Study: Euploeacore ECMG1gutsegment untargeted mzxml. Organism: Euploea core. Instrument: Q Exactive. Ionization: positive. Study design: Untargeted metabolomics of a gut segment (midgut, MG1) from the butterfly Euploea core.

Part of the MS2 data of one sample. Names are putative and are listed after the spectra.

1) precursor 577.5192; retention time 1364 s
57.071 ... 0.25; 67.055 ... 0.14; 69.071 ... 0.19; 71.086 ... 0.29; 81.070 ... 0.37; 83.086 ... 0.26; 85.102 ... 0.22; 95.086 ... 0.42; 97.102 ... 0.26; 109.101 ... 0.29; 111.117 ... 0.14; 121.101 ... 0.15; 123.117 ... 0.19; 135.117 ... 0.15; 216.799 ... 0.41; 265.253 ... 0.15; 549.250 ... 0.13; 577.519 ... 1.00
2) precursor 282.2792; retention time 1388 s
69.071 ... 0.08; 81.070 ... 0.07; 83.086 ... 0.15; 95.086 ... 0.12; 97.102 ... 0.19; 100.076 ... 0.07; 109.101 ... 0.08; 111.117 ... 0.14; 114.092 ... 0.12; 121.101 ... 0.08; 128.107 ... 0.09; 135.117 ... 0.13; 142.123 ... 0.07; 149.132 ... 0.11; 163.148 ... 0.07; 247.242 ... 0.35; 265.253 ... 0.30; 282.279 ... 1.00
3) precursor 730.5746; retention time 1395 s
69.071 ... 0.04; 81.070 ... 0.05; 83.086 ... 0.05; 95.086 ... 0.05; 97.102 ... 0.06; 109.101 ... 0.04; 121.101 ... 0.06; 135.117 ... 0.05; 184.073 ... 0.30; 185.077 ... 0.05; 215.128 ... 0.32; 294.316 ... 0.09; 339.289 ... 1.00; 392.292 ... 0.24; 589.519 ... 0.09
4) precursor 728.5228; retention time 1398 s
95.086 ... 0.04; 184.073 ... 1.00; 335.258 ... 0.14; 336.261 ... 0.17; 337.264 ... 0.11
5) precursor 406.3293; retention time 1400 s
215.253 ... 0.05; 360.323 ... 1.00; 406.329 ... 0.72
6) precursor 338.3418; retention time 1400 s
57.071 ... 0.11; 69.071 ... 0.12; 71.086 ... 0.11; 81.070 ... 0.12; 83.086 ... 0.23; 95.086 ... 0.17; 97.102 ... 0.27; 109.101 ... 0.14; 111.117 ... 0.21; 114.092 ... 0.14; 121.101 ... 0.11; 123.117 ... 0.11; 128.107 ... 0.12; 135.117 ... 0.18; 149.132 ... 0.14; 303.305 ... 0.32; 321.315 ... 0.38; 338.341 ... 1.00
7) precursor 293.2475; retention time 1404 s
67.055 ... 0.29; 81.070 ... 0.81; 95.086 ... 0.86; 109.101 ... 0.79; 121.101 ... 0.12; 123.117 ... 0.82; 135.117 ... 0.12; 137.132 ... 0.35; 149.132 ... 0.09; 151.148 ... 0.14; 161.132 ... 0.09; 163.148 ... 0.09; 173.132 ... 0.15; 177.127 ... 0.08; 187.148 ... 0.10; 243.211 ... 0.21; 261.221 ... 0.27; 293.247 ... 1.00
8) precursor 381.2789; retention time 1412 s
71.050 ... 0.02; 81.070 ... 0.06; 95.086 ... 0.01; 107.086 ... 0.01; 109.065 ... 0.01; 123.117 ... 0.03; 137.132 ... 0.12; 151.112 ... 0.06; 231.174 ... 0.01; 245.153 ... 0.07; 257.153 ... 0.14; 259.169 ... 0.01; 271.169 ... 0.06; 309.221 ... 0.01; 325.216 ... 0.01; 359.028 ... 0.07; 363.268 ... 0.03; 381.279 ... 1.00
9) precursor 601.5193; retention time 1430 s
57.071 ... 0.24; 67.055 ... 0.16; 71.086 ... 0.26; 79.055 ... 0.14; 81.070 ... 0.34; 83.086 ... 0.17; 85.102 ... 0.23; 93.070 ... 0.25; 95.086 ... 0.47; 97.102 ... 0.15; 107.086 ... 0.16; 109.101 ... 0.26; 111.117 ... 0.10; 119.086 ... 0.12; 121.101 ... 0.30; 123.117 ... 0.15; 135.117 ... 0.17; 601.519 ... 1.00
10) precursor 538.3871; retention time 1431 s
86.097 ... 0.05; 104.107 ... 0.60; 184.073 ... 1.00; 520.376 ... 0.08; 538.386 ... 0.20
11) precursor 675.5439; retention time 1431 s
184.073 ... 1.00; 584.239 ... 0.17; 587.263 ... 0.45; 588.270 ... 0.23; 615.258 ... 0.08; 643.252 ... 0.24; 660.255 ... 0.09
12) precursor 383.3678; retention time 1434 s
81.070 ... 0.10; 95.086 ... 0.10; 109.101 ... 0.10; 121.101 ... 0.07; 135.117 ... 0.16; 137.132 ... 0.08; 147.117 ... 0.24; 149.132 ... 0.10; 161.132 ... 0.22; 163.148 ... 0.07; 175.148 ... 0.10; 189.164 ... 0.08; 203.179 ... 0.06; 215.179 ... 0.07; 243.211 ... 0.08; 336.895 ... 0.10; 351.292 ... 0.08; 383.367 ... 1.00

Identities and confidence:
1 (577.5192): Ion formula probably C37H69O4+.
2 (282.2792): Assigned ions: 265.253 C18H33O+, 247.242 C18H31+. Ion formula C18H36NO+; adduct and structure open. Likely class: Fatty Acyls. Estimated probability 0.99.
3 (730.5746): Ion formula C41H81NO7P+; adduct and structure open. Estimated probability 0.99.
4 (728.5228): Level 3: PC 32:3 | C40H74NO8P | [M+H]+. Sum composition; the individual chains are not resolved.
5 (406.3293): Ion formula C23H45NNaO3+; adduct and structure open.
Candidates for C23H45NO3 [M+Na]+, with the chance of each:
  Serinolamide A, CCCCCCCCCCCCCC=CCCC(=O)N(C)C(CO)COC: 28%
  11-(dodecanoylamino)undecanoic acid, CCCCCCCCCCCC(=O)NCCCCCCCCCCC(=O)O: 5%
  none of these: 67%
6 (338.3418): Ion C22H44NO+, likely [M+H]+ of C22H43NO; structure open.
7 (293.2475): Fragments: 123.117 C9H15+, 109.101 C8H13+, 95.086 C7H11+, 81.070 C6H9+. Ion C19H33O2+, likely [M+H]+ of C19H32O2; structure open. Likely class: Fatty Acyls. Estimated probability 0.92.
8 (381.2789): Peaks explained: 257.153 C17H21O2+, 137.132 C10H17+. Ion formula probably C26H37O2+. Estimated probability 0.87.
9 (601.5193): Peaks explained: 121.101 C9H13+, 109.101 C8H13+, 95.086 C7H11+, 81.070 C6H9+. Ion formula C39H69O4+; adduct and structure open. Likely class: Glycerolipids. Estimated probability 1.00.
10 (538.3871): Assigned ions: 520.376 C27H55NO6P+, 184.073 C5H15NO4P+, 104.107 C5H14NO+, 86.097 C5H12N+. LPC 19:0, C27H56NO7P, [M+H]+; lysophosphatidylcholine by its class-specific fragments. Branching and the place of the chain on the backbone are not determined.
11 (675.5439): sphingomyelin; SM 32:1;O2; C37H75N2O6P; [M+H]+. Sum composition; the individual chains are not resolved.
12 (383.3678): Main product ions: 161.132 C12H17+, 147.117 C11H15+. Ion formula C28H47+; adduct and structure open. Likely class: Steroids and steroid derivatives. Estimated probability 1.00.
Candidates, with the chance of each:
  Campesterol, CC(C)C(C)CCC(C)C1CCC2C3CC=C4CC(O)CCC4(C)C3CCC12C as [M+H-H2O]+: 26%
  6alpha-hydroxycampestanol, CC(C)C(C)CCC(C)C1CCC2C3CC(O)C4CC(O)CCC4(C)C3CCC12C as [M+H-2H2O]+: 4%
  none of these: 70%
